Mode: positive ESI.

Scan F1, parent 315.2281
high [> 25 %]: 129.102 [C6H13N2O+ (loss of C10H18O3)]. mid [5–25 %]: 297.218 [C16H29N2O3+ (loss of H2O)], 155.082 [C7H11N2O2+ (loss of C9H20O2)], 315.228 [C16H31N2O4+ (precursor)], 169.123 [C10H17O2+ (loss of C6H14N2O2)]. low [≤ 5 %]: 185.129 [C9H17N2O2+ (loss of C7H14O2)], 279.207 [C16H27N2O2+ (loss of 2 H2O)].
Identity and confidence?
Likely formula C16H30N2O4 ([M+H]+, ion C16H31N2O4+). Class: Carboxylic acids and derivatives. (p = 0.83). Elutes at 162 s.

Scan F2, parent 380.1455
high [> 25 %]: 380.146 [C17H22N3O7+ (precursor)], 352.151 [C16H22N3O6+ (loss of CO)]. mid [5–25 %]: 128.071 [C6H10NO2+], 208.061 [C10H10NO4+ (loss of C7H12N2O3)], 100.076 [C5H10NO+], 162.055 [C9H8NO2+], 334.140 [C16H20N3O5+ (loss of CH2O2)], 178.050 [C9H8NO3+], 207.077 [C10H11N2O3+ (loss of C7H11NO4)]. low [≤ 5 %]: 121.029 [C7H5O2+].
Which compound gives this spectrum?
Likely formula C17H21N3O7 ([M+H]+, ion C17H22N3O7+). (p = 0.88). Elutes at 224 s.
Candidates for C17H21N3O7 [M+H]+, with the chance of each: 10% O=CN(O)CCCCC(NC(=O)C1COC(c2ccccc2O)=N1)C(=O)O (in silico); 90% none of these

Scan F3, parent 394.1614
high [> 25 %]: 394.162 [C18H24N3O7+ (precursor)], 366.167 [C17H24N3O6+ (loss of CO)]. mid [5–25 %]: 128.071 [C6H10NO2+], 142.087 [C7H12NO2+], 100.076 [C5H10NO+], 162.055 [C9H8NO2+], 246.146 [C10H20N3O4+ (loss of C8H4O3)], 207.077 [C10H11N2O3+ (loss of C8H13NO4)], 334.140 [C16H20N3O5+ (loss of C2H4O2)]. low [≤ 5 %]: 121.029 [C7H5O2+].
What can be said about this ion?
Likely formula C18H23N3O7 ([M+H]+, ion C18H24N3O7+). Class: Carboxylic acids and derivatives. (p = 0.85). Elutes at 252 s.

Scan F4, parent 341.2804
high [> 25 %]: 129.102 [C6H13N2O+]. mid [5–25 %]: 155.082 [C7H11N2O2+ (loss of C12H26O)], 323.270 [C19H35N2O2+ (loss of H2O)], 305.259 [C19H33N2O+ (loss of 2 H2O)].
What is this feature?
Likely formula C19H36N2O3 ([M+H]+, ion C19H37N2O3+). Class: Carboxylic acids and derivatives. (p = 0.84). Elutes at 389 s.
Candidates for C19H36N2O3 [M+H]+, with the chance of each: 10% CCCCCCCCCC(O)C(C)C(=O)NC1CCCCNC1=O (in silico); 90% none of these

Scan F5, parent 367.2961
high [> 25 %]: 129.102 [C6H13N2O+]. mid [5–25 %]: 155.082 [C7H11N2O2+], 349.286 [C21H37N2O2+ (loss of H2O)]. low [≤ 5 %]: 331.275 [C21H35N2O+ (loss of 2 H2O)].
Which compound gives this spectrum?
Likely formula C21H38N2O3 ([M+H]+, ion C21H39N2O3+). Class: Carboxylic acids and derivatives. (p = 0.74). Elutes at 418 s.

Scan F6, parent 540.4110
high [> 25 %]: 157.123 [C9H17O2+], 115.076 [C6H11O2+]. mid [5–25 %]: 123.081 [C8H11O+], 123.042, 113.060 [C6H9O2+], 117.091 [C6H13O2+], 101.060 [C5H9O2+], 101.096 [C6H13O+], 181.084, 131.071 [C6H11O3+].
What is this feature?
Likely formula C27H54O9 ([M+NH4]+, ion C27H58NO9+). Class: Organooxygen compounds. (p = 0.92). Elutes at 420 s.
Candidates for C27H54O9 [M+NH4]+, with the chance of each: 14% C=CCOCC(C)OCC(C)OCC(C)OCC(C)OCC(C)OCC(C)OCC(C)OCC(C)O (in silico); 4% C=CCOC(C)COC(C)COC(C)COC(C)COC(C)COC(C)COC(C)COC(C)CO (in silico); 82% none of these

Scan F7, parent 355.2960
high [> 25 %]: 129.102 [C6H13N2O+]. mid [5–25 %]: 155.082 [C7H11N2O2+], 337.286 [C20H37N2O2+ (loss of H2O)]. low [≤ 5 %]: 319.275 [C20H35N2O+ (loss of 2 H2O)].
Which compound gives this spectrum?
Likely formula C20H38N2O3 ([M+H]+, ion C20H39N2O3+). Class: Carboxylic acids and derivatives. (p = 0.95). Elutes at 420 s.

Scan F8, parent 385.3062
high [> 25 %]: 145.097 [C6H13N2O2+]. mid [5–25 %]: 100.076 [C5H10NO+], 171.077 [C7H11N2O3+], 367.296 [C21H39N2O3+ (loss of H2O)].
What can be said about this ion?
Likely formula C21H40N2O4 ([M+H]+, ion C21H41N2O4+). (p = 0.89). Elutes at 437 s.
Candidates for C21H40N2O4 [M+H]+, with the chance of each: 11% CCCCCCCCCCCC(O)C(C)C(=O)NC1CCCCN(O)C1=O (in silico); 89% none of these

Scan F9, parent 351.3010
high [> 25 %]: 129.102 [C6H13N2O+], 351.302 [C21H39N2O2+ (precursor)]. mid [5–25 %]: 333.291 [C21H37N2O+ (loss of H2O)], 223.206 [C15H27O+ (loss of C6H12N2O)]. low [≤ 5 %]: 123.081 [C8H11O+], 130.106.
What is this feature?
Tentative composition C21H39N2O2+. (p = 0.73). Elutes at 441 s.

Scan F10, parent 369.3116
high [> 25 %]: 129.102 [C6H13N2O+]. mid [5–25 %]: 155.082 [C7H11N2O2+], 351.301 [C21H39N2O2+ (loss of H2O)]. low [≤ 5 %]: 333.291 [C21H37N2O+ (loss of 2 H2O)].
Annotation?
Likely formula C21H40N2O3 ([M+H]+, ion C21H41N2O3+). Class: Carboxylic acids and derivatives. (p = 0.73). Elutes at 444 s.
Candidates for C21H40N2O3 [M+H]+, with the chance of each: 10% CCCCCCCCCCCC(O)C(C)C(=O)NC1CCCCNC1=O (in silico); 3% CCCCCCCCCCCCC(O)CC(=O)NC1CCCCNC1=O (in silico); 87% none of these

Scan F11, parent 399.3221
high [> 25 %]: 145.097 [C6H13N2O2+]. mid [5–25 %]: 100.076 [C5H10NO+], 199.073, 171.077 [C7H11N2O3+], 381.312 [C22H41N2O3+ (loss of H2O)], 119.086 [C9H11+].
Best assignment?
Likely formula C22H42N2O4 ([M+H]+, ion C22H43N2O4+). Class: Carboxylic acids and derivatives. (p = 0.90). Elutes at 451 s.
Candidates for C22H42N2O4 [M+H]+, with the chance of each: 12% CCCCCCCCCCCC(O)C(C)(C)C(=O)NC1CCCCN(O)C1=O (in silico); 88% none of these

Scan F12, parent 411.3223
high [> 25 %]: 145.097 [C6H13N2O2+], 100.076 [C5H10NO+]. mid [5–25 %]: 171.077 [C7H11N2O3+], 393.312 [C23H41N2O3+ (loss of H2O)]. low [≤ 5 %]: 146.101, 109.101 [C8H13+].
Annotation?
Likely formula C23H42N2O4 ([M+H]+, ion C23H43N2O4+). (p = 0.81). Elutes at 453 s.

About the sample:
Organism or sample type: Streptomyces sp.
Mass spectrometer: Q Exactive
Method: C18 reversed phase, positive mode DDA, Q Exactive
Material: culture extract
Time: 14 days
Extract: methanol
Medium: ISP-2 agar
Dataset: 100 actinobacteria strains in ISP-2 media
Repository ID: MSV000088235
